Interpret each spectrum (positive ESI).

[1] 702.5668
Mz 702.565 Int 100.00 <C43H76NO6+ precursor>
Mz 407.316 Int 35.50 <C25H43O4+>
Mz 597.491 Int 33.35
Mz 405.298 Int 24.00 <C25H41O4+>
Mz 685.541 Int 17.35 <C43H73O6+ (loss of NH3)>
Mz 261.222 Int 3.62 <C18H29O+>
Mz 667.527 Int 2.04 <C43H71O5+ (loss of H2O + NH3)>
Mz 409.333 Int 1.63 <C25H45O4+>
Call: Ion formula C43H76NO6+; adduct and structure open. (p = 0.98). Eluted at 7.8 min.

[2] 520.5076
Mz 520.512 Int 100.00 <C34H66NO2+ precursor>
Mz 264.268 Int 92.58 <C18H34N+>
Mz 282.279 Int 11.46 <C18H36NO+>
Mz 502.498 Int 9.64 <C34H64NO+ (loss of H2O)>
Mz 252.267 Int 8.27 <C17H34N+>
Call: Ion formula C34H66NO2+; adduct and structure open. Class: Sphingolipids. (p = 1.00). Eluted at 6.7 min.

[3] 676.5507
Mz 676.549 Int 100.00 <C41H74NO6+ precursor>
Mz 379.284 Int 36.82 <C23H39O4+>
Mz 381.300 Int 26.76 <C23H41O4+>
Mz 659.524 Int 17.96 <C41H71O6+ (loss of NH3)>
Mz 599.505 Int 16.44 <C39H67O4+ (loss of C2H7NO2)>
Mz 571.471 Int 16.16 <C37H63O4+ (loss of C4H11NO2)>
Mz 405.299 Int 12.84 <C25H41O4+>
Mz 377.267 Int 6.02 <C23H37O4+>
Mz 489.392 Int 4.80 <C31H53O4+ (loss of C10H21NO2)>
Mz 261.221 Int 4.17 <C18H29O+>
Mz 263.235 Int 2.25
Mz 641.512 Int 2.24 <C41H69O5+ (loss of H2O + NH3)>
Mz 407.316 Int 1.70 <C25H43O4+>
Call: Lipid: TG 38:4 (C41H70O6, [M+NH4]+). Sum composition; the individual chains are not resolved. Eluted at 7.6 min.

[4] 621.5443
Mz 603.536 Int 100.00 <C39H71O4+ (loss of H2O)>
Mz 621.547 Int 100.00 <C39H73O5+ precursor>
Mz 339.290 Int 90.53 <C21H39O3+>
Mz 236.236 Int 7.71
Mz 265.253 Int 6.27 <C18H33O+>
Mz 529.496 Int 5.93 <C36H65O2+ (loss of C3H8O3)>
Mz 237.241 Int 4.89
Mz 337.274 Int 4.54 <C21H37O3+>
Call: Ion formula C39H73O5+; adduct and structure open. Another ion of the same compound would help confirm this. (p = 0.98). Eluted at 7.9 min.

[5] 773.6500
Mz 773.650 Int 100.00 <C44H90N2O6P+ precursor>
Mz 184.074 Int 30.30 <C5H15NO4P+>
Mz 632.563 Int 8.77
Mz 738.589 Int 5.13
Mz 580.544 Int 1.76
Mz 756.603 Int 1.64
Mz 630.560 Int 1.33 <C37H77NO4P+ (loss of C7H13NO2)>
Mz 631.549 Int 1.29
Call: [M+H]+ of SM 39:1;O2, C44H89N2O6P (rule-based lipid annotation). Eluted at 7.2 min.

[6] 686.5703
Mz 686.568 Int 100.00 <C43H76NO5+ precursor>
Mz 669.545 Int 70.90 <C43H73O5+ (loss of NH3)>
Mz 339.290 Int 42.82 <C21H39O3+>
Mz 651.533 Int 33.81 <C43H71O4+ (loss of H2O + NH3)>
Mz 387.289 Int 28.91 <C25H39O3+>
Mz 337.274 Int 20.96 <C21H37O3+>
Mz 389.305 Int 18.57 <C25H41O3+>
Mz 463.379 Int 15.11 <C29H51O4+>
Mz 313.254 Int 9.93 <C22H33O+>
Mz 525.395 Int 5.71
Mz 295.244 Int 4.09 <C22H31+>
Mz 315.268 Int 3.91 <C22H35O+>
Mz 161.133 Int 2.91 <C12H17+>
Call: DG 40:6, C43H72O5, [M+NH4]+; diacylglycerol by its class-specific fragments. Eluted at 7.5 min.

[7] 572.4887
Mz 572.489 Int 100.00 <C33H66NO6+ precursor>
Mz 355.286 Int 69.48 <C21H39O4+>
Mz 327.253 Int 64.31 <C19H35O4+>
Mz 467.410 Int 55.81 <C29H55O4+ (loss of C4H11NO2)>
Mz 495.439 Int 19.12 <C31H59O4+ (loss of C2H7NO2)>
Mz 299.221 Int 17.08 <C17H31O4+>
Mz 383.317 Int 7.01 <C23H43O4+ (loss of C10H23NO2)>
Mz 211.206 Int 4.18 <C14H27O+>
Mz 439.377 Int 4.16 <C27H51O4+ (loss of C6H15NO2)>
Mz 411.342 Int 3.34
Mz 183.174 Int 3.24 <C12H23O+>
Call: Likely formula C33H62O6 ([M+NH4]+, ion C33H66NO6+). Class: Glycerolipids. (p = 0.99). Eluted at 7.1 min.

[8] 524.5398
Mz 524.541 Int 100.00 <C34H70NO2+ precursor>
Mz 268.300 Int 51.07 <C18H38N+>
Mz 506.527 Int 37.43 <C34H68NO+ (loss of H2O)>
Mz 256.263 Int 13.73 <C16H34NO+>
Mz 286.312 Int 7.46 <C18H40NO+>
Call: Likely formula C34H69NO2 ([M+H]+, ion C34H70NO2+). (p = 0.99). Eluted at 7.4 min.
Structure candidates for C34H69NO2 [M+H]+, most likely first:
- 0.30 N-[(2S,3R)-3-hydroxyoctadecan-2-yl]hexadecanamide, CCCCCCCCCCCCCCCC(=O)NC(C)C(O)CCCCCCCCCCCCCCC
- 0.70 other

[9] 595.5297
Mz 577.519 Int 100.00 <C37H69O4+ (loss of H2O)>
Mz 313.274 Int 56.35 <C19H37O3+>
Mz 339.290 Int 55.76 <C21H39O3+>
Mz 595.530 Int 49.90 <C37H71O5+ precursor>
Mz 265.263 Int 8.70
Mz 264.268 Int 5.50
Call: Tentative composition C37H71O5+. Eluted at 7.8 min.

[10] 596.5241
Mz 561.488 Int 100.00 <C36H65O4+ (loss of H2O + NH3)>
Mz 299.259 Int 62.26 <C18H35O3+>
Mz 337.274 Int 60.79 <C21H37O3+>
Mz 596.523 Int 37.60 <C36H70NO5+ precursor>
Mz 325.274 Int 8.59 <C20H37O3+>
Mz 579.496 Int 8.12 <C36H67O5+ (loss of NH3)>
Mz 311.259 Int 7.77 <C19H35O3+>
Mz 263.238 Int 5.01 <C18H31O+>
Call: DG 15:0_18:2, C36H66O5, [M+NH4]+; diacylglycerol by its class-specific fragments. Eluted at 7.2 min.

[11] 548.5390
Mz 548.543 Int 100.00 <C36H70NO2+ precursor>
Mz 236.237 Int 58.74 <C16H30N+>
Mz 264.269 Int 31.25 <C18H34N+>
Mz 530.535 Int 8.09
Mz 254.247 Int 7.46 <C16H32NO+>
Mz 224.240 Int 4.88
Mz 252.264 Int 4.14
Mz 282.282 Int 3.83
Mz 531.271 Int 3.00
Call: Ion formula C36H70NO2+; adduct and structure open. Another ion of the same compound would help confirm this. (p = 0.98). Eluted at 7.4 min.

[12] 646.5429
Mz 646.540 Int 100.00 <C40H72NO5+ precursor>
Mz 629.516 Int 54.25 <C40H69O5+ (loss of NH3)>
Mz 325.273 Int 44.21 <C20H37O3+>
Mz 611.501 Int 31.76 <C40H67O4+ (loss of H2O + NH3)>
Mz 564.465 Int 27.37 <C34H62NO5+ (loss of C6H10)>
Mz 299.258 Int 18.65 <C18H35O3+>
Mz 387.292 Int 14.05
Mz 361.279 Int 11.15
Mz 373.280 Int 9.85
Mz 287.233 Int 9.46
Mz 313.279 Int 8.21 <C22H35N+•>
Mz 337.271 Int 7.54
Mz 269.226 Int 7.03 <C20H29+>
Mz 203.181 Int 6.10 <C15H23+>
Call: Level 4: C40H72NO5+. Eluted at 7.2 min.

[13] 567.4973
Mz 549.488 Int 100.00 <C35H65O4+ (loss of H2O)>
Mz 313.274 Int 58.50 <C19H37O3+>
Mz 567.501 Int 57.62 <C35H67O5+ precursor>
Mz 311.259 Int 47.34 <C19H35O3+>
Mz 549.544 Int 20.19
Mz 339.290 Int 12.98 <C21H39O3+>
Mz 285.243 Int 12.21 <C17H33O3+>
Mz 264.268 Int 8.15
Mz 265.271 Int 8.14
Call: Ion formula C35H67O5+; adduct and structure open. Class: Glycerolipids. (p = 0.99). Eluted at 7.3 min.

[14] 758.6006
Mz 184.073 Int 100.00 <C5H15NO4P+>
Mz 617.555 Int 96.72
Mz 723.564 Int 12.70
Mz 523.472 Int 12.06 <C33H63O4+>
Mz 581.535 Int 8.28
Mz 741.551 Int 7.01
Mz 463.349 Int 5.54
Mz 461.319 Int 4.61
Mz 715.527 Int 4.59
Mz 603.544 Int 4.22
Call: Formula only (level 4): ion C43H85NO7P+; adduct uncertain. Eluted at 7.2 min.

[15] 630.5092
Mz 285.242 Int 100.00 <C17H33O3+>
Mz 630.509 Int 90.82 <C39H68NO5+ precursor>
Mz 613.483 Int 30.32 <C39H65O5+ (loss of NH3)>
Mz 595.481 Int 21.19
Mz 595.459 Int 20.86
Mz 311.236 Int 17.19 <C22H31O+>
Mz 293.227 Int 15.77 <C22H29+>
Mz 385.282 Int 12.56
Mz 211.209 Int 6.75
Mz 269.216 Int 4.88
Mz 385.261 Int 4.27
Call: Ion formula C39H68NO5+; adduct and structure open. (p = 1.00). Eluted at 6.8 min.

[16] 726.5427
Mz 726.545 Int 100.00 <C41H77NO7P+ precursor>
Mz 337.274 Int 40.60 <C21H37O3+>
Mz 390.278 Int 21.53
Mz 363.290 Int 17.33 <C23H39O3+>
Mz 585.525 Int 17.22 <C39H69O3+ (loss of C2H8NO4P)>
Mz 364.262 Int 7.41
Mz 460.283 Int 2.55 <C23H43NO6P+>
Mz 708.531 Int 1.95 <C41H75NO6P+ (loss of H2O)>
Mz 292.299 Int 1.69 <C20H38N+>
Call: Lipid PE O-36:4 (C41H76NO7P, [M+H]+); chains and positions are not fixed. (p = 0.97). Eluted at 6.7 min.

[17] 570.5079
Mz 535.472 Int 100.00 <C34H63O4+ (loss of H2O + NH3)>
Mz 570.510 Int 43.12 <C34H68NO5+ precursor>
Mz 299.258 Int 33.50 <C18H35O3+>
Mz 311.259 Int 26.00 <C19H35O3+>
Mz 283.227 Int 13.66 <C17H31O3+>
Mz 327.291 Int 13.15 <C20H39O3+>
Mz 553.492 Int 9.77
Mz 325.270 Int 9.27
Mz 339.286 Int 8.54
Mz 285.241 Int 7.52 <C17H33O3+>
Mz 553.463 Int 4.26
Call: Level 3: DG 31:1 | C34H64O5 | [M+NH4]+. Eluted at 7.0 min.

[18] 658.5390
Mz 658.541 Int 100.00 <C41H72NO5+ precursor>
Mz 337.275 Int 96.14 <C21H37O3+>
Mz 641.513 Int 48.51 <C41H69O5+ (loss of NH3)>
Mz 623.506 Int 18.01 <C41H67O4+ (loss of H2O + NH3)>
Mz 361.277 Int 13.72 <C26H35N+•>
Mz 287.238 Int 9.92 <C20H31O+>
Mz 311.259 Int 7.73 <C19H35O3+>
Mz 387.289 Int 7.51 <C25H39O3+>
Mz 269.227 Int 5.84 <C20H29+>
Mz 203.181 Int 4.86 <C15H23+>
Call: [M+NH4]+ of DG 38:6, C41H68O5 (rule-based lipid annotation). Sum composition; the individual chains are not resolved. Eluted at 7.1 min.

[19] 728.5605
Mz 728.558 Int 100.00 <C41H79NO7P+ precursor>
Mz 337.273 Int 29.49 <C21H37O3+>
Mz 339.289 Int 25.34 <C21H39O3+>
Mz 587.539 Int 18.21 <C39H71O3+ (loss of C2H8NO4P)>
Mz 392.291 Int 15.44 <C20H43NO4P+>
Mz 390.277 Int 13.94 <C20H41NO4P+>
Mz 365.305 Int 5.01 <C23H41O3+>
Mz 710.545 Int 2.10 <C41H77NO6P+ (loss of H2O)>
Mz 364.260 Int 2.08 <C18H39NO4P+>
Mz 460.282 Int 1.93 <C23H43NO6P+>
Mz 462.298 Int 1.61 <C23H45NO6P+>
Mz 294.314 Int 1.38 <C20H40N+>
Mz 307.300 Int 1.36 <C21H39O+>
Call: Lipid PE O-36:3 (C41H78NO7P, [M+H]+); chains and positions are not fixed. (p = 0.95). Eluted at 7.1 min.

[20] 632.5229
Mz 632.526 Int 100.00 <C39H70NO5+ precursor>
Mz 597.487 Int 72.90 <C39H65O4+ (loss of H2O + NH3)>
Mz 615.500 Int 58.64 <C39H67O5+ (loss of NH3)>
Mz 285.243 Int 47.66 <C17H33O3+>
Mz 313.274 Int 39.23 <C19H37O3+>
Mz 337.278 Int 13.77 <C24H35N+•>
Mz 295.242 Int 12.94 <C22H31+>
Mz 311.258 Int 11.69 <C19H35O3+>
Mz 359.259 Int 8.22 <C23H35O3+>
Mz 159.120 Int 5.85
Mz 387.290 Int 5.63 <C25H39O3+>
Mz 267.217 Int 5.32
Mz 131.091 Int 5.24
Mz 201.170 Int 4.19
Call: [M+NH4]+ of DG 36:5, C39H66O5 (rule-based lipid annotation). Eluted at 7.2 min.

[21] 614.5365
Mz 614.538 Int 100.00 <C36H72NO6+ precursor>
Mz 579.522 Int 95.36
Mz 509.459 Int 40.89 <C32H61O4+ (loss of C4H11NO2)>
Mz 355.286 Int 38.60 <C21H39O4+>
Mz 341.271 Int 28.64 <C20H37O4+>
Mz 369.301 Int 24.57 <C22H41O4+>
Mz 340.294 Int 8.77
Mz 314.278 Int 8.37
Mz 578.522 Int 7.50
Mz 315.282 Int 6.87
Mz 383.315 Int 6.86 <C23H43O4+>
Mz 313.274 Int 6.67 <C19H37O3+>
Mz 339.291 Int 6.58 <C21H39O3+>
Mz 537.488 Int 4.77 <C34H65O4+ (loss of C2H7NO2)>
Call: Ion formula C36H72NO6+; adduct and structure open. Class: Glycerolipids. (p = 0.94). Eluted at 8.0 min.

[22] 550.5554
Mz 550.554 Int 100.00 <C36H72NO2+ precursor>
Mz 266.284 Int 44.38 <C18H36N+>
Mz 532.545 Int 40.75 <C36H70NO+ (loss of H2O)>
Mz 284.295 Int 19.63 <C18H38NO+>
Call: Ion formula C36H72NO2+; adduct and structure open. (p = 1.00). Eluted at 7.4 min.

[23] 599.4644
Mz 599.464 Int 100.00 <C36H64NaO5+ precursor>
Mz 309.277 Int 25.68
Mz 382.285 Int 3.37 <C24H39NaO2+•>
Mz 59.064 Int 3.19
Mz 310.279 Int 2.27
Call: Tentative composition C36H64NaO5+. Eluted at 6.8 min.

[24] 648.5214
Mz 648.518 Int 100.00 <C39H70NO6+ precursor>
Mz 353.270 Int 20.09 <C21H37O4+>
Mz 543.443 Int 18.74 <C35H59O4+ (loss of C4H11NO2)>
Mz 405.300 Int 12.38 <C25H41O4+>
Mz 631.499 Int 12.22
Mz 377.271 Int 7.66 <C23H37O4+>
Mz 613.501 Int 6.88
Mz 261.224 Int 6.32
Mz 381.299 Int 4.12 <C23H41O4+>
Mz 571.472 Int 4.07 <C37H63O4+ (loss of C2H7NO2)>
Mz 351.257 Int 3.47 <C24H33NO+•>
Mz 379.289 Int 3.22
Mz 407.320 Int 3.00
Mz 299.255 Int 2.80
Call: [M+NH4]+ of TG 36:4, C39H66O6 (rule-based lipid annotation). Eluted at 7.2 min.

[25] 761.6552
Mz 184.073 Int 100.00 <C5H15NO4P+>
Mz 576.507 Int 13.38
Mz 185.075 Int 8.61
Mz 603.450 Int 6.94
Mz 490.362 Int 6.26
Mz 744.587 Int 6.11
Mz 464.349 Int 4.57 <C24H51NO5P+>
Mz 606.533 Int 4.06
Mz 600.512 Int 4.04 <C35H71NO4P+ (loss of C8H19NO2)>
Call: Lipid: SM 38:0;O2 (C43H89N2O6P, [M+H]+). Sum composition; the individual chains are not resolved. Eluted at 7.2 min.

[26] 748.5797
Mz 748.584 Int 100.00 <C41H83NO8P+ precursor>
Mz 184.072 Int 20.96 <C5H15NO4P+>
Mz 705.483 Int 2.95
Mz 385.271 Int 1.07 <C18H42O6P+>
Call: Fragments are those of a phosphatidylcholine. Mass fits PC 33:0, C41H82NO8P, as [M+H]+. Eluted at 6.6 min.

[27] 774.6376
Mz 774.631 Int 100.00 <C44H89NO7P+ precursor>
Mz 477.357 Int 11.22
Mz 184.073 Int 10.53 <C5H15NO4P+>
Mz 503.379 Int 7.88
Mz 757.600 Int 6.32
Mz 714.473 Int 4.06
Mz 503.361 Int 3.46
Mz 739.586 Int 3.37
Mz 599.499 Int 3.30
Mz 633.578 Int 2.72
Mz 573.483 Int 2.05
Mz 587.456 Int 1.74
Mz 577.513 Int 1.73
Mz 465.389 Int 1.55
Call: Lipid: PC O-36:1 (C44H88NO7P, [M+H]+). Sum composition; the individual chains are not resolved. Eluted at 7.5 min.

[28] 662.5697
Mz 627.535 Int 100.00 <C41H71O4+ (loss of H2O + NH3)>
Mz 662.571 Int 84.86 <C41H76NO5+ precursor>
Mz 645.546 Int 78.42 <C41H73O5+ (loss of NH3)>
Mz 339.290 Int 68.31 <C21H39O3+>
Mz 363.290 Int 52.78 <C23H39O3+>
Mz 337.275 Int 21.94 <C21H37O3+>
Mz 365.306 Int 21.72 <C23H41O3+>
Mz 289.253 Int 12.13 <C20H33O+>
Mz 367.322 Int 7.22 <C23H43O3+>
Mz 335.259 Int 6.16 <C21H35O3+>
Mz 271.244 Int 4.44 <C20H31+>
Call: Fragments are those of a diacylglycerol. Mass fits DG 38:4, C41H72O5, as [M+NH4]+. Eluted at 7.7 min.

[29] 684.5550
Mz 684.554 Int 100.00 <C43H74NO5+ precursor>
Mz 667.527 Int 51.17 <C43H71O5+ (loss of NH3)>
Mz 337.275 Int 29.47 <C21H37O3+>
Mz 387.290 Int 22.99 <C25H39O3+>
Mz 649.516 Int 22.36 <C43H69O4+ (loss of H2O + NH3)>
Mz 313.252 Int 6.16 <C22H33O+>
Mz 335.256 Int 4.37 <C21H35O3+>
Mz 495.435 Int 3.82
Mz 295.243 Int 3.68 <C22H31+>
Mz 389.304 Int 3.52 <C25H41O3+>
Mz 311.258 Int 3.10 <C19H35O3+>
Mz 549.490 Int 2.54 <C35H65O4+ (loss of C8H9NO)>
Mz 215.177 Int 2.24
Mz 315.266 Int 2.17
Call: [M+NH4]+ of DG 18:2_22:5, C43H70O5 (rule-based lipid annotation). Eluted at 7.2 min.

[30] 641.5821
Mz 606.544 Int 100.00 <C38H72NO4+ (loss of H2O + NH3)>
Mz 641.578 Int 43.26 <C38H77N2O5+ precursor>
Mz 341.297 Int 31.96 <C23H37N2+>
Mz 340.293 Int 28.15
Mz 342.301 Int 17.31 <C20H40NO3+>
Mz 339.288 Int 12.99 <C21H39O3+>
Mz 624.554 Int 8.40 <C38H74NO5+ (loss of NH3)>
Mz 605.542 Int 6.71
Mz 604.537 Int 5.89
Call: Ion formula C38H77N2O5+; adduct and structure open. Another ion of the same compound would help confirm this. (p = 0.95). Eluted at 8.0 min.

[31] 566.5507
Mz 548.539 Int 100.00 <C36H70NO2+ (loss of H2O)>
Mz 236.237 Int 54.15 <C16H30N+>
Mz 566.548 Int 20.10 <C36H72NO3+ precursor>
Mz 264.269 Int 19.93 <C18H34N+>
Mz 530.530 Int 11.25 <C36H68NO+ (loss of 2 H2O)>
Mz 254.248 Int 6.45 <C16H32NO+>
Mz 224.237 Int 4.52 <C15H30N+>
Call: Likely formula C36H71NO3 ([M+H]+, ion C36H72NO3+). (p = 0.99). Eluted at 7.4 min.

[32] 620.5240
Mz 620.528 Int 100.00 <C38H70NO5+ precursor>
Mz 585.485 Int 62.30 <C38H65O4+ (loss of H2O + NH3)>
Mz 603.497 Int 61.23 <C38H67O5+ (loss of NH3)>
Mz 325.275 Int 55.08 <C20H37O3+>
Mz 335.258 Int 37.38 <C21H35O3+>
Mz 337.276 Int 14.27 <C21H37O3+>
Mz 437.368 Int 11.90
Mz 323.258 Int 10.23 <C20H35O3+>
Mz 339.293 Int 8.94 <C24H37N+•>
Mz 397.327 Int 7.38
Mz 261.221 Int 5.72 <C18H29O+>
Mz 525.219 Int 4.68
Mz 430.378 Int 3.97
Mz 487.377 Int 3.95
Call: Lipid: DG 17:1_18:3 (C38H66O5, [M+NH4]+). Eluted at 6.9 min.

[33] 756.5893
Mz 756.587 Int 100.00 <C43H83NO7P+ precursor>
Mz 365.306 Int 13.70 <C23H41O3+>
Mz 615.572 Int 10.25 <C41H75O3+ (loss of C2H8NO4P)>
Mz 337.275 Int 9.67 <C21H37O3+>
Mz 420.320 Int 7.83
Mz 392.295 Int 7.18
Mz 393.339 Int 4.85
Mz 549.492 Int 2.39
Mz 322.352 Int 2.23
Mz 367.318 Int 2.08
Mz 418.310 Int 2.06 <C22H45NO4P+>
Mz 339.290 Int 1.77 <C21H39O3+>
Mz 577.521 Int 1.58 <C37H69O4+ (loss of C6H14NO3P)>
Mz 467.398 Int 1.48
Call: Likely formula C43H82NO7P ([M+H]+, ion C43H83NO7P+). (p = 0.97). Eluted at 7.7 min.

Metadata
Organism or sample type: Homo sapiens
Method: positive ion mode
Material: white adipose tissue
Time: 7 days
Dose: 1 uM
Title: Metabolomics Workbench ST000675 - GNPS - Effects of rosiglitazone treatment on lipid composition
